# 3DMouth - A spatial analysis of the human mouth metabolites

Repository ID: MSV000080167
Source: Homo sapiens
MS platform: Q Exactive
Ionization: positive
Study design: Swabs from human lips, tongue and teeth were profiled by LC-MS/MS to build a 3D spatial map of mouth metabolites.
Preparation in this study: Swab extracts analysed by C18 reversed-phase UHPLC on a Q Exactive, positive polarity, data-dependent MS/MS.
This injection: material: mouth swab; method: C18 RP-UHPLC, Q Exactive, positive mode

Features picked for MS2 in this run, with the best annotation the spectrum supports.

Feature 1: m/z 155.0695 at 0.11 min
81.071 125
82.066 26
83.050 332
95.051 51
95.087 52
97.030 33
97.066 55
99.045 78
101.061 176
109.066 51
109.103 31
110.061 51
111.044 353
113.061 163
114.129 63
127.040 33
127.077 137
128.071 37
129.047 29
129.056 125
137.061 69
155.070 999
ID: Composition C8H11O3+; not identified further. May be an in-source fragment. Confidence 0.91.
Peaks:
- m/z 81.071 C6H9+
- m/z 83.050 C5H7O+
- m/z 95.051 C6H7O+
- m/z 97.030 C5H5O2+
- m/z 97.066 C6H9O+
- m/z 99.045 C5H7O2+
- m/z 101.061 C5H9O2+
- m/z 109.066 C7H9O+
- m/z 111.044 C6H7O2+
- m/z 113.061 C6H9O2+
- m/z 127.040 C6H7O3+
- m/z 127.077 C7H11O2+
- m/z 129.056 C6H9O3+
- m/z 137.061 C8H9O2+

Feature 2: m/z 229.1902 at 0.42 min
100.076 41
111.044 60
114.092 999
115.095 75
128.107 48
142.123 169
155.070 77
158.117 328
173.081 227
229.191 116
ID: C12H25N2O2+; most likely C12H24N2O2 as [M+H]+. No structure assigned. Confidence 0.91.
Peaks:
- m/z 100.076 C5H10NO+
- m/z 111.044 C6H7O2+
- m/z 114.092 C6H12NO+
- m/z 128.107 C7H14NO+
- m/z 142.123 C8H16NO+
- m/z 158.117 C8H16NO2+
- m/z 229.191 precursor

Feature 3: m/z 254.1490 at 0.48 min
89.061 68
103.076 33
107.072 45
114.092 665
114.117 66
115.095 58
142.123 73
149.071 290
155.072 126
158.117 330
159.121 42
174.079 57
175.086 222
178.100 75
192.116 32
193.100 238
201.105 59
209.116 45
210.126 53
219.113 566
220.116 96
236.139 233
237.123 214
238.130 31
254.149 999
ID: Best ion formula, uncertain: C12H20N3O3+. This ion alone may not settle the call. Confidence 0.58.
Peaks:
- m/z 103.076 C5H11O2+
- m/z 107.072 C4H11O3+
- m/z 114.092 C6H12NO+
- m/z 142.123 C8H16NO+
- m/z 149.071 C8H9N2O+
- m/z 158.117 C8H16NO2+
- m/z 175.086 C10H11N2O+
- m/z 193.100 C10H13N2O2+
- m/z 219.113 C12H15N2O2+
- m/z 236.139 C12H18N3O2+
- m/z 237.123 C12H17N2O3+
- m/z 254.149 precursor

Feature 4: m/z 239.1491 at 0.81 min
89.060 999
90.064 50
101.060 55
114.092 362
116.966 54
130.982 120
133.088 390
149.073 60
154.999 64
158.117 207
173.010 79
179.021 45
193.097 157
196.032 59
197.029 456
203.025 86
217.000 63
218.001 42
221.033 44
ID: C10H23O6+; most likely C10H22O6 as [M+H]+. No structure assigned. Confidence 0.96.
Structure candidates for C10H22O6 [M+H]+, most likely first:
- 0.32 pentaethylene glycol, OCCOCCOCCOCCOCCO
- 0.68 none of these
Peaks:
- m/z 89.060 C4H9O2+
- m/z 101.060 C5H9O2+
- m/z 133.088 C6H13O3+

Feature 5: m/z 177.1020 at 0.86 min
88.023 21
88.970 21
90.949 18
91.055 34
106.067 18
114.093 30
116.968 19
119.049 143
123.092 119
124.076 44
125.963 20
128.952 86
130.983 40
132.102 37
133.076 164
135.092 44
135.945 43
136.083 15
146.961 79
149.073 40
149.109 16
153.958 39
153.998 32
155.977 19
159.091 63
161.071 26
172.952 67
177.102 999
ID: C10H13N2O+; most likely C10H12N2O as [M+H]+. No structure assigned. Confidence 0.90.
Structure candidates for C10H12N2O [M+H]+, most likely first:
- 0.17 N-(3-amino-4-methylphenyl)prop-2-enamide, C=CC(=O)Nc1ccc(C)c(N)c1
- 0.83 none of these
Peaks:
- m/z 91.055 C7H7+
- m/z 106.067 C7H8N+
- m/z 119.049 C8H7O+
- m/z 123.092 C7H11N2+
- m/z 124.076 C7H10NO+
- m/z 133.076 C8H9N2+
- m/z 135.092 C8H11N2+
- m/z 149.073 C8H9N2O+
- m/z 149.109 C9H13N2+
- m/z 159.091 C10H11N2+
- m/z 161.071 C9H9N2O+
- m/z 177.102 precursor

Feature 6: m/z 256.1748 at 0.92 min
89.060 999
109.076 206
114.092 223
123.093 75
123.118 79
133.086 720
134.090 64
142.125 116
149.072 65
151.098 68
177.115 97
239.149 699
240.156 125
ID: Composition C10H26NO6+; not identified further. Confidence 1.00.
Peaks:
- m/z 89.060 C4H9O2+
- m/z 123.118 C9H15+
- m/z 133.086 C6H13O3+
- m/z 151.098 C6H15O4+
- m/z 177.115 C8H17O4+
- m/z 239.149 C10H23O6+

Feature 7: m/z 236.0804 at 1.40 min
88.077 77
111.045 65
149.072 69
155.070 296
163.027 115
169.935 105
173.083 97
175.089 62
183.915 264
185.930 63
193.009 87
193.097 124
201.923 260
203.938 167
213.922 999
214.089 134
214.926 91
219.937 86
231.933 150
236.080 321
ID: Not annotated.

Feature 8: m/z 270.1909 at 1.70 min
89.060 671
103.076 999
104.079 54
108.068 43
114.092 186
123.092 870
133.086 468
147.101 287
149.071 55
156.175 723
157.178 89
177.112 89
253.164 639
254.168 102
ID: Composition C11H28NO6+; not identified further. Class: Organooxygen compounds. Confidence 1.00.
Peaks:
- m/z 89.060 C4H9O2+
- m/z 103.076 C5H11O2+
- m/z 133.086 C6H13O3+
- m/z 147.101 C7H15O3+
- m/z 156.175 C10H22N+
- m/z 177.112 C8H17O4+
- m/z 253.164 C11H25O6+

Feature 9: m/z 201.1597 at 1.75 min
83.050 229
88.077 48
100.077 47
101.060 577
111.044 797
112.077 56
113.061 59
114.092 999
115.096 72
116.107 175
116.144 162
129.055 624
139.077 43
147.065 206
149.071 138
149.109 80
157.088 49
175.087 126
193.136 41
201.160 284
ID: C10H21N2O2+; most likely C10H20N2O2 as [M+H]+. No structure assigned. Confidence 0.96.
Peaks:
- m/z 83.050 C5H7O+
- m/z 88.077 C4H10NO+
- m/z 100.077 C5H10NO+
- m/z 101.060 C5H9O2+
- m/z 112.077 C6H10NO+
- m/z 113.061 C6H9O2+
- m/z 114.092 C6H12NO+
- m/z 116.107 C6H14NO+
- m/z 116.144 C7H18N+
- m/z 149.109 C9H13N2+
- m/z 201.160 precursor

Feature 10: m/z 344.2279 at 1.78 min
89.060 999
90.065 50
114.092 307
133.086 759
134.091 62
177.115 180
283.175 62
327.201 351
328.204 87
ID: Composition C14H34NO8+; not identified further. Class: Organooxygen compounds. Confidence 1.00.
Peaks:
- m/z 89.060 C4H9O2+
- m/z 133.086 C6H13O3+
- m/z 283.175 C12H27O7+
- m/z 327.201 C14H31O8+

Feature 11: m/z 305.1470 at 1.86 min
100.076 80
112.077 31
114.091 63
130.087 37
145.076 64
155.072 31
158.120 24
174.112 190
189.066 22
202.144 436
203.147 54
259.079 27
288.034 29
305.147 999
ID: C14H22N2NaO4+; most likely C14H22N2O4 as [M+Na]+. No structure assigned. Class: Benzene and substituted derivatives. This ion alone may not settle the call. Confidence 0.92.
Peaks:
- m/z 100.076 C5H10NO+
- m/z 112.077 C6H10NO+
- m/z 114.091 C6H12NO+
- m/z 130.087 C6H12NO2+
- m/z 158.120 C8H16NO2+
- m/z 174.112 C8H16NO3+
- m/z 189.066 C8H10N2NaO2+
- m/z 202.144 C10H20NO3+
- m/z 305.147 precursor

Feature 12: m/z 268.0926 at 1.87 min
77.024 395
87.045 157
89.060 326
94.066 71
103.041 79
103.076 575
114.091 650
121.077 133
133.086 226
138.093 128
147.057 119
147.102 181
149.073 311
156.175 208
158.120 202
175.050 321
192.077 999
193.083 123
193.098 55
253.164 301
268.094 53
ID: C11H14N3O5+; most likely C11H13N3O5 as [M+H]+. No structure assigned. Confidence 0.97.
Peaks:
- m/z 77.024 C2H5O3+
- m/z 87.045 C4H7O2+
- m/z 89.060 C4H9O2+
- m/z 94.066 C6H8N+
- m/z 103.041 C4H7O3+
- m/z 103.076 C5H11O2+
- m/z 121.077 C7H9N2+
- m/z 138.093 C8H12NO+
- m/z 147.057 C8H7N2O+
- m/z 149.073 C8H9N2O+
- m/z 175.050 C9H7N2O2+
- m/z 192.077 C9H10N3O2+
- m/z 193.098 C10H13N2O2+
- m/z 268.094 precursor

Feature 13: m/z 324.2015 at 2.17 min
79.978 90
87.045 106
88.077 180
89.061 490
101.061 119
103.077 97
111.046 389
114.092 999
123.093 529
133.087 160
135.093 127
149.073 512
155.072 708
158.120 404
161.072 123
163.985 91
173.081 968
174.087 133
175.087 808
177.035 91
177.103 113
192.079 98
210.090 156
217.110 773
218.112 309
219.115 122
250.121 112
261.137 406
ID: Composition C14H30NO7+; not identified further. Confidence 0.97.
Peaks:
- m/z 87.045 C4H7O2+
- m/z 89.061 C4H9O2+
- m/z 101.061 C5H9O2+
- m/z 103.077 C5H11O2+
- m/z 111.046 C6H7O2+
- m/z 133.087 C6H13O3+
- m/z 158.120 C8H16NO2+
- m/z 173.081 C8H13O4+
- m/z 261.137 C12H21O6+

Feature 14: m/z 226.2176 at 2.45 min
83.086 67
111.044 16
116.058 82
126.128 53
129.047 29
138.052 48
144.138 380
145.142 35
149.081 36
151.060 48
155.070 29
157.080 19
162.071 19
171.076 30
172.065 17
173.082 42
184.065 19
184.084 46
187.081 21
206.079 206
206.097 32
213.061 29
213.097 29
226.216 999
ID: C14H28NO+; most likely C14H27NO as [M+H]+. No structure assigned. Confidence 0.90.
Structure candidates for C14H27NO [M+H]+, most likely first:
- 0.27 2-(dicyclohexylamino)ethanol, OCCN(C1CCCCC1)C1CCCCC1
- 0.05 N-cyclohexyloctanamide, CCCCCCCC(=O)NC1CCCCC1
- 0.68 none of these
Peaks:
- m/z 83.086 C6H11+
- m/z 126.128 C8H16N+
- m/z 144.138 C8H18NO+
- m/z 226.216 precursor

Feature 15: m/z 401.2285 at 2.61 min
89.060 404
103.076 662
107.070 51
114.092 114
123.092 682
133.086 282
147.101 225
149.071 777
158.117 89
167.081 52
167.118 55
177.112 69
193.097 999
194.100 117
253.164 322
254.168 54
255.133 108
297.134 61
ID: C19H33N2O7+; most likely C19H32N2O7 as [M+H]+. No structure assigned. Confidence 0.91.
Peaks:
- m/z 89.060 C4H9O2+
- m/z 103.076 C5H11O2+
- m/z 107.070 C4H11O3+
- m/z 114.092 C6H12NO+
- m/z 123.092 C7H11N2+
- m/z 133.086 C6H13O3+
- m/z 147.101 C7H15O3+
- m/z 149.071 C8H9N2O+
- m/z 158.117 C8H16NO2+
- m/z 167.081 C8H11N2O2+
- m/z 167.118 C9H15N2O+
- m/z 177.112 C8H17O4+
- m/z 193.097 C10H13N2O2+
- m/z 253.164 C11H25O6+
- m/z 255.133 C12H19N2O4+
- m/z 297.134 C15H21O6+

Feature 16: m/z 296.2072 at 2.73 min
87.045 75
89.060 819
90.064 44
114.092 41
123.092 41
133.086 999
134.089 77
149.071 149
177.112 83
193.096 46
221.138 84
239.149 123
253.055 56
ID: C13H30NO6+; most likely C13H26O6 as [M+NH4]+. No structure assigned. Confidence 0.96.
Structure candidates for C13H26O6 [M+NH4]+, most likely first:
- 0.30 C=C(C)OCCOCCOCCOCCOCCO
- 0.05 CC=COCCOCCOCCOCCOCCO
- 0.05 CC1(C)OCCOCCOCCOCCOCCO1 (in silico)
- 0.60 none of these
Peaks:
- m/z 87.045 C4H7O2+
- m/z 89.060 C4H9O2+
- m/z 133.086 C6H13O3+
- m/z 177.112 C8H17O4+
- m/z 221.138 C10H21O5+
- m/z 239.149 C10H23O6+

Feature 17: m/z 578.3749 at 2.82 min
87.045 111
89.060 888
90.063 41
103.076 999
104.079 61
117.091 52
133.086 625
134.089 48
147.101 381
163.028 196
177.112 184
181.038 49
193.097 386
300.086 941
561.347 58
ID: Composition C25H56NO13+; not identified further. Confidence 1.00.
Peaks:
- m/z 87.045 C4H7O2+
- m/z 89.060 C4H9O2+
- m/z 103.076 C5H11O2+
- m/z 117.091 C6H13O2+
- m/z 133.086 C6H13O3+
- m/z 147.101 C7H15O3+
- m/z 177.112 C8H17O4+
- m/z 561.347 C25H53O13+

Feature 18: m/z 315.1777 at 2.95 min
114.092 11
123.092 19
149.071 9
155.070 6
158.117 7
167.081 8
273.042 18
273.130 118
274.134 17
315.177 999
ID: C14H28NaO6+; most likely C14H28O6 as [M+Na]+. No structure assigned. Class: Organooxygen compounds. This ion alone may not settle the call. Confidence 0.92.
Peaks:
- m/z 273.130 C11H22NaO6+
- m/z 315.177 precursor

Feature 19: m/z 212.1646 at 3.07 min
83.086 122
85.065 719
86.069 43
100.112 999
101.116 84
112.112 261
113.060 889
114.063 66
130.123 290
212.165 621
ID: Composition C12H22NO2+; not identified further. Confidence 0.99.
Structure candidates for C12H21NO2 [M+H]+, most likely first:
- 0.17 CC(=O)CCCC(=O)NC1CCCCC1 (in silico)
- 0.83 none of these
Peaks:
- m/z 83.086 C6H11+
- m/z 85.065 C5H9O+
- m/z 100.112 C6H14N+
- m/z 112.112 C7H14N+
- m/z 113.060 C6H9O2+
- m/z 130.123 C7H16NO+
- m/z 212.165 precursor

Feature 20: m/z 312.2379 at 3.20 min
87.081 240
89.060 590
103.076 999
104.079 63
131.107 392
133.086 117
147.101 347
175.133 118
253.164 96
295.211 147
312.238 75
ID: C14H34NO6+; most likely C14H30O6 as [M+NH4]+. No structure assigned. Class: Organooxygen compounds. Confidence 0.99.
Structure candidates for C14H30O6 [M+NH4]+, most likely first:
- 0.26 CCCOCCOCCOCCOCCOCCOC
- 0.06 COCCOCCOCCOCCOCCOC(C)C
- 0.68 none of these
Peaks:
- m/z 87.081 C5H11O+
- m/z 89.060 C4H9O2+
- m/z 103.076 C5H11O2+
- m/z 131.107 C7H15O2+
- m/z 133.086 C6H13O3+
- m/z 147.101 C7H15O3+
- m/z 253.164 C11H25O6+
- m/z 295.211 C14H31O6+
- m/z 312.238 precursor

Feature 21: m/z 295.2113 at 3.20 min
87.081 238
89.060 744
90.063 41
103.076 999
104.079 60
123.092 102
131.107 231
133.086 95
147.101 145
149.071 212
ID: C14H31O6+; most likely C14H30O6 as [M+H]+. No structure assigned. Class: Organooxygen compounds. Confidence 1.00.
Structure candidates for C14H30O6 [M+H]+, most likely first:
- 0.21 CCCOCCOCCOCCOCCOCCOC
- 0.06 COCCOCCOCCOCCOCCOC(C)C
- 0.73 none of these
Peaks:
- m/z 87.081 C5H11O+
- m/z 89.060 C4H9O2+
- m/z 103.076 C5H11O2+
- m/z 131.107 C7H15O2+
- m/z 133.086 C6H13O3+
- m/z 147.101 C7H15O3+

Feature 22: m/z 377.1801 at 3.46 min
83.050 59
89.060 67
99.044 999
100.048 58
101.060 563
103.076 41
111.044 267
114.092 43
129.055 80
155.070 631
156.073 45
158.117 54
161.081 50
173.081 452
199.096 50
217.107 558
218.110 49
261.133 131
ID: Composition C17H29O9+; not identified further. This ion alone may not settle the call. Confidence 0.94.
Peaks:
- m/z 83.050 C5H7O+
- m/z 89.060 C4H9O2+
- m/z 99.044 C5H7O2+
- m/z 101.060 C5H9O2+
- m/z 103.076 C5H11O2+
- m/z 111.044 C6H7O2+
- m/z 129.055 C6H9O3+
- m/z 161.081 C7H13O4+
- m/z 173.081 C8H13O4+
- m/z 199.096 C10H15O4+
- m/z 217.107 C10H17O5+
- m/z 261.133 C12H21O6+
